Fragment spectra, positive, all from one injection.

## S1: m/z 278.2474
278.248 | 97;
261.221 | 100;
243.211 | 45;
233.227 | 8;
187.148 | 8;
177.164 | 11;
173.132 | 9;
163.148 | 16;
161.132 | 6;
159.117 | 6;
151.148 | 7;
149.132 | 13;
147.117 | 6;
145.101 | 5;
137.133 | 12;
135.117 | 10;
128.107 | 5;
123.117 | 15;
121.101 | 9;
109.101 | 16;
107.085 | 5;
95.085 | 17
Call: The ion is C18H32NO+. (p = 0.98). tR 297 s.
Peak formulas, by exact mass: 278.248 precursor; 261.221 C18H29O+; 243.211 C18H27+; 233.227 C17H29+; 177.164 C13H21+; 163.148 C12H19+; 161.132 C12H17+; 151.148 C11H19+; 149.132 C11H17+; 147.117 C11H15+; 145.101 C11H13+; 137.133 C10H17+; 135.117 C10H15+; 128.107 C7H14NO+; 123.117 C9H15+; 121.101 C9H13+; 109.101 C8H13+; 107.085 C8H11+; 95.085 C7H11+

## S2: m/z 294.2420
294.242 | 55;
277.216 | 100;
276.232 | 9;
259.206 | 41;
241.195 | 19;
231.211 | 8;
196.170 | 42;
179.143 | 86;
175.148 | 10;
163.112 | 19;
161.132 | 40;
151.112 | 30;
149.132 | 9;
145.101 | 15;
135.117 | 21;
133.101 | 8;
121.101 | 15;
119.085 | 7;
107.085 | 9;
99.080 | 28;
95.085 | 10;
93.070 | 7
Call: The ion is C18H32NO2+. (p = 0.99). tR 302 s.
Peak formulas, by exact mass: 294.242 precursor; 277.216 C18H29O2+; 276.232 C18H30NO+; 259.206 C18H27O+; 241.195 C18H25+; 231.211 C17H27+; 196.170 C12H22NO+; 179.143 C12H19O+; 175.148 C13H19+; 163.112 C11H15O+; 161.132 C12H17+; 151.112 C10H15O+; 149.132 C11H17+; 145.101 C11H13+; 135.117 C10H15+; 133.101 C10H13+; 121.101 C9H13+; 119.085 C9H11+; 107.085 C8H11+; 99.080 C6H11O+; 95.085 C7H11+; 93.070 C7H9+

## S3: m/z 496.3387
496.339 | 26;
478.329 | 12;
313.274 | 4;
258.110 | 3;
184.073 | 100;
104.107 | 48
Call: Fragments are those of a lysophosphatidylcholine. Mass fits LPC 16:0, C24H50NO7P, as [M+H]+. tR 456 s.
Peak formulas, by exact mass: 496.339 precursor; 478.329 C24H49NO6P+; 184.073 C5H15NO4P+; 104.107 C5H14NO+

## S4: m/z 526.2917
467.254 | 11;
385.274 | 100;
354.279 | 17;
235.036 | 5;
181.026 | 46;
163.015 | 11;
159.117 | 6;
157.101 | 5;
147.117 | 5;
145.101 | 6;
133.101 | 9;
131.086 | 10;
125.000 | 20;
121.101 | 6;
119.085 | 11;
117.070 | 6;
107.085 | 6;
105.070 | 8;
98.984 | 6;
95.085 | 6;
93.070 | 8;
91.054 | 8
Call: Fragments are those of a lysophosphatidylethanolamine. Mass fits LPE 22:6, C27H44NO7P, as [M+H]+. tR 399 s.
Peak formulas, by exact mass: 467.254 C25H40O6P+; 385.274 C25H37O3+; 354.279 C24H36NO+; 235.036 C8H12O6P+; 181.026 C5H10O5P+; 163.015 C5H8O4P+; 159.117 C12H15+; 157.101 C12H13+; 147.117 C11H15+; 145.101 C11H13+; 133.101 C10H13+; 131.086 C10H11+; 121.101 C9H13+; 119.085 C9H11+; 117.070 C9H9+; 107.085 C8H11+; 105.070 C8H9+; 98.984 H4O4P+; 95.085 C7H11+; 93.070 C7H9+; 91.054 C7H7+

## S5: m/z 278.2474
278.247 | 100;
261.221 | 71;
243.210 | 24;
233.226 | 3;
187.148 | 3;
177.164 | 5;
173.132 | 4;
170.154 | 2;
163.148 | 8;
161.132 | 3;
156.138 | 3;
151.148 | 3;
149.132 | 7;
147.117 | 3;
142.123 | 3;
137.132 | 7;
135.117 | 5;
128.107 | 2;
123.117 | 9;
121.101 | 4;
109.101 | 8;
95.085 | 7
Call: The ion is C18H32NO+. (p = 0.98). tR 435 s.
Peak formulas, by exact mass: 278.247 precursor; 261.221 C18H29O+; 243.210 C18H27+; 233.226 C17H29+; 177.164 C13H21+; 163.148 C12H19+; 151.148 C11H19+; 149.132 C11H17+; 142.123 C8H16NO+; 137.132 C10H17+; 135.117 C10H15+; 123.117 C9H15+; 121.101 C9H13+; 109.101 C8H13+; 95.085 C7H11+

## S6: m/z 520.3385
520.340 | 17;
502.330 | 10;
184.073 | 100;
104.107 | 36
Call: Fragments are those of a lysophosphatidylcholine. Mass fits LPC 18:2, C26H50NO7P, as [M+H]+. tR 399 s.
Peak formulas, by exact mass: 520.340 precursor; 502.330 C26H49NO6P+; 184.073 C5H15NO4P+; 104.107 C5H14NO+

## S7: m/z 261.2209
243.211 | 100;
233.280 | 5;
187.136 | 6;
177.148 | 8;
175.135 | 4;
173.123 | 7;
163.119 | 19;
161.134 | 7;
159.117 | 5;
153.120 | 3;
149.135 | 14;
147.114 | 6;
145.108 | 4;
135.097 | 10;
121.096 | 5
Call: C18H29O+; most likely C18H28O as [M+H]+. No structure assigned. (p = 0.91). tR 299 s.
Peak formulas, by exact mass: 243.211 C18H27+; 159.117 C12H15+

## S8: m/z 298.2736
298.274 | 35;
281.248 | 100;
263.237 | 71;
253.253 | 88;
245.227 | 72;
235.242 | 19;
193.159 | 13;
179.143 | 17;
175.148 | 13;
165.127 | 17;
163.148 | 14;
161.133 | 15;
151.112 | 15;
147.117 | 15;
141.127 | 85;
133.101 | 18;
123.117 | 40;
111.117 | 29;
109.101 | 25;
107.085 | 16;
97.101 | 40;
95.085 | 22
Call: The ion is C18H36NO2+. (p = 0.98). tR 379 s.
Peak formulas, by exact mass: 298.274 precursor; 281.248 C18H33O2+; 263.237 C18H31O+; 253.253 C17H33O+; 245.227 C18H29+; 235.242 C17H31+; 163.148 C12H19+; 161.133 C12H17+; 151.112 C10H15O+; 147.117 C11H15+; 141.127 C9H17O+; 133.101 C10H13+; 123.117 C9H15+; 111.117 C8H15+; 109.101 C8H13+; 107.085 C8H11+; 97.101 C7H13+; 95.085 C7H11+

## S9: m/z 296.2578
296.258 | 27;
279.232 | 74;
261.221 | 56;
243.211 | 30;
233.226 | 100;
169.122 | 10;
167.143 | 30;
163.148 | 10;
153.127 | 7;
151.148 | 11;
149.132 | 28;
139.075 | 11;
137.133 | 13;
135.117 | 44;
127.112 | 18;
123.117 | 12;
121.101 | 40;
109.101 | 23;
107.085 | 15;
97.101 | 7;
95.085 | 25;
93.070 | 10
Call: The ion is C18H34NO2+. (p = 1.00). tR 372 s.
Peak formulas, by exact mass: 296.258 precursor; 279.232 C18H31O2+; 261.221 C18H29O+; 243.211 C18H27+; 233.226 C17H29+; 169.122 C10H17O2+; 167.143 C11H19O+; 163.148 C12H19+; 153.127 C10H17O+; 151.148 C11H19+; 149.132 C11H17+; 139.075 C8H11O2+; 137.133 C10H17+; 135.117 C10H15+; 127.112 C8H15O+; 123.117 C9H15+; 121.101 C9H13+; 109.101 C8H13+; 107.085 C8H11+; 97.101 C7H13+; 95.085 C7H11+; 93.070 C7H9+

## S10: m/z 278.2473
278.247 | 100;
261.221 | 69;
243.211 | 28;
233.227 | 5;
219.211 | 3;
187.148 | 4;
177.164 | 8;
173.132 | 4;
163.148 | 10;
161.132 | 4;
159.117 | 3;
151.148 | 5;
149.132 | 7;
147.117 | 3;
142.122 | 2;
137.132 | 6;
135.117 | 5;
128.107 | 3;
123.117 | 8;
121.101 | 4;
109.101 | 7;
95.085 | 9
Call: The ion is C18H32NO+. (p = 0.98). tR 320 s.
Peak formulas, by exact mass: 278.247 precursor; 261.221 C18H29O+; 243.211 C18H27+; 233.227 C17H29+; 219.211 C16H27+; 177.164 C13H21+; 163.148 C12H19+; 161.132 C12H17+; 151.148 C11H19+; 149.132 C11H17+; 137.132 C10H17+; 135.117 C10H15+; 128.107 C7H14NO+; 123.117 C9H15+; 121.101 C9H13+; 109.101 C8H13+; 95.085 C7H11+

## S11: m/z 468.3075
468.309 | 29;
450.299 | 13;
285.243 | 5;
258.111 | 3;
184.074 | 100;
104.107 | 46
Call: [M+H]+ of LPC 14:0, C22H46NO7P (rule-based lipid annotation). tR 369 s.
Peak formulas, by exact mass: 468.309 precursor; 450.299 C22H45NO6P+; 285.243 C17H33O3+; 184.074 C5H15NO4P+; 104.107 C5H14NO+

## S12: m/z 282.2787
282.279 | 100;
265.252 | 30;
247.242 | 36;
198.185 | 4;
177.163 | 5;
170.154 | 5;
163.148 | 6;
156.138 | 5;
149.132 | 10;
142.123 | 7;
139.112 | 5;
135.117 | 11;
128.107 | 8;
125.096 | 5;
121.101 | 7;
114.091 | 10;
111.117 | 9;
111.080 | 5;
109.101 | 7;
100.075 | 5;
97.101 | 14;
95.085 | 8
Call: Lipid FA 18:1 amide (C18H35NO, [M+H]+), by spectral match. Double-bond position and branching are not determined. Class: fatty acid amide. tR 210 s.
Peak formulas, by exact mass: 282.279 precursor; 265.252 C18H33O+; 247.242 C18H31+; 198.185 C12H24NO+; 170.154 C10H20NO+; 156.138 C9H18NO+; 149.132 C11H17+; 142.123 C8H16NO+; 139.112 C9H15O+; 135.117 C10H15+; 128.107 C7H14NO+; 125.096 C8H13O+; 121.101 C9H13+; 114.091 C6H12NO+; 111.117 C8H15+; 111.080 C7H11O+; 109.101 C8H13+; 100.075 C5H10NO+; 97.101 C7H13+; 95.085 C7H11+

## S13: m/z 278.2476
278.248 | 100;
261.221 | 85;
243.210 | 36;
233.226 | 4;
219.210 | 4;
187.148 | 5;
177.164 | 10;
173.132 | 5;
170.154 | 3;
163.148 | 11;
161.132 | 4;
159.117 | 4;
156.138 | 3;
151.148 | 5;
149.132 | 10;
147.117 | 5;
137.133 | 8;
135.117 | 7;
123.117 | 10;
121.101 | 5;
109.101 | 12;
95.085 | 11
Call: The ion is C18H32NO+. (p = 0.98). tR 272 s.
Peak formulas, by exact mass: 278.248 precursor; 261.221 C18H29O+; 243.210 C18H27+; 233.226 C17H29+; 219.210 C16H27+; 177.164 C13H21+; 163.148 C12H19+; 161.132 C12H17+; 151.148 C11H19+; 149.132 C11H17+; 147.117 C11H15+; 137.133 C10H17+; 135.117 C10H15+; 123.117 C9H15+; 121.101 C9H13+; 109.101 C8H13+; 95.085 C7H11+

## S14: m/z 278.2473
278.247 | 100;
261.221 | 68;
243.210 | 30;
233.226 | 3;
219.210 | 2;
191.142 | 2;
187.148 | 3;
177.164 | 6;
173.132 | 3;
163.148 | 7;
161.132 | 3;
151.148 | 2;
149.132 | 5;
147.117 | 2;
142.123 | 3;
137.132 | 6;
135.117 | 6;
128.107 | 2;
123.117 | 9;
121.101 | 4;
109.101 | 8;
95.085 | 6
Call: The ion is C18H32NO+. (p = 0.99). tR 460 s.
Peak formulas, by exact mass: 278.247 precursor; 261.221 C18H29O+; 243.210 C18H27+; 177.164 C13H21+; 163.148 C12H19+; 149.132 C11H17+; 137.132 C10H17+; 135.117 C10H15+; 123.117 C9H15+; 121.101 C9H13+; 109.101 C8H13+; 95.085 C7H11+

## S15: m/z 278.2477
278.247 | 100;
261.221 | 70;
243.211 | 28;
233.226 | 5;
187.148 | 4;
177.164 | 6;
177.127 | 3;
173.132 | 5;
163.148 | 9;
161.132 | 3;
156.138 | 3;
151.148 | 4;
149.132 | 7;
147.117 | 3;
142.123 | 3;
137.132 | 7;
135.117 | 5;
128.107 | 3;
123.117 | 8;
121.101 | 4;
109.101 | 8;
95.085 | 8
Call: The ion is C18H32NO+. (p = 0.98). tR 281 s.
Peak formulas, by exact mass: 278.247 precursor; 261.221 C18H29O+; 243.211 C18H27+; 233.226 C17H29+; 177.164 C13H21+; 177.127 C12H17O+; 163.148 C12H19+; 161.132 C12H17+; 156.138 C9H18NO+; 151.148 C11H19+; 149.132 C11H17+; 147.117 C11H15+; 137.132 C10H17+; 135.117 C10H15+; 128.107 C7H14NO+; 123.117 C9H15+; 121.101 C9H13+; 109.101 C8H13+; 95.085 C7H11+

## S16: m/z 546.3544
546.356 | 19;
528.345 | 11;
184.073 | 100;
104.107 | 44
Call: [M+H]+ of LPC 20:3, C28H52NO7P (rule-based lipid annotation). Double-bond position and branching are not determined. tR 436 s.
Peak formulas, by exact mass: 546.356 precursor; 528.345 C28H51NO6P+; 184.073 C5H15NO4P+; 104.107 C5H14NO+

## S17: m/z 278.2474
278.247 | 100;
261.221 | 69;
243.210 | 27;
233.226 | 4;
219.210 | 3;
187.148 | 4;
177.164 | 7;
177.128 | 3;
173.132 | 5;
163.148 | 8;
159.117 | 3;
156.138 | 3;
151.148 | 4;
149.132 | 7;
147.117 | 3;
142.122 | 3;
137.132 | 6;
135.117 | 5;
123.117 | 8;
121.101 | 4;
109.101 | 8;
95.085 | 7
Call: The ion is C18H32NO+. (p = 0.98). tR 483 s.
Peak formulas, by exact mass: 278.247 precursor; 261.221 C18H29O+; 243.210 C18H27+; 233.226 C17H29+; 177.164 C13H21+; 177.128 C12H17O+; 163.148 C12H19+; 156.138 C9H18NO+; 151.148 C11H19+; 149.132 C11H17+; 137.132 C10H17+; 135.117 C10H15+; 123.117 C9H15+; 121.101 C9H13+; 109.101 C8H13+; 95.085 C7H11+

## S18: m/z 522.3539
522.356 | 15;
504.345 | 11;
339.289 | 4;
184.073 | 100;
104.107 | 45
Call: Fragments are those of a lysophosphatidylcholine. Mass fits LPC 18:1, C26H52NO7P, as [M+H]+. Double-bond position and branching are not determined. tR 472 s.
Peak formulas, by exact mass: 522.356 precursor; 504.345 C26H51NO6P+; 184.073 C5H15NO4P+; 104.107 C5H14NO+

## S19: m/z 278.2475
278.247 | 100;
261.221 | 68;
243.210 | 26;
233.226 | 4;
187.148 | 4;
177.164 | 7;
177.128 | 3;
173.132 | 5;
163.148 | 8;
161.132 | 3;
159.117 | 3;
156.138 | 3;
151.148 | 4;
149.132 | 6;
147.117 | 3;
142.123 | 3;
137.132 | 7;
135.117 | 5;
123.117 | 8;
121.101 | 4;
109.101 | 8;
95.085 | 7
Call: The ion is C18H32NO+. (p = 0.98). tR 288 s.
Peak formulas, by exact mass: 278.247 precursor; 261.221 C18H29O+; 243.210 C18H27+; 233.226 C17H29+; 177.164 C13H21+; 163.148 C12H19+; 161.132 C12H17+; 156.138 C9H18NO+; 151.148 C11H19+; 149.132 C11H17+; 147.117 C11H15+; 137.132 C10H17+; 135.117 C10H15+; 123.117 C9H15+; 121.101 C9H13+; 109.101 C8H13+; 95.085 C7H11+

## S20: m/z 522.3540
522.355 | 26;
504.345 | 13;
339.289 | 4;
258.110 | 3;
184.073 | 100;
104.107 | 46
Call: Lipid: LPC 18:1 (C26H52NO7P, [M+H]+). tR 462 s.
Peak formulas, by exact mass: 522.355 precursor; 504.345 C26H51NO6P+; 184.073 C5H15NO4P+; 104.107 C5H14NO+

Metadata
Organism: Homo sapiens
Material: plasma
Method: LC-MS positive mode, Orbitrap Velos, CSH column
Extract: modified Folch chloroform/methanol
Data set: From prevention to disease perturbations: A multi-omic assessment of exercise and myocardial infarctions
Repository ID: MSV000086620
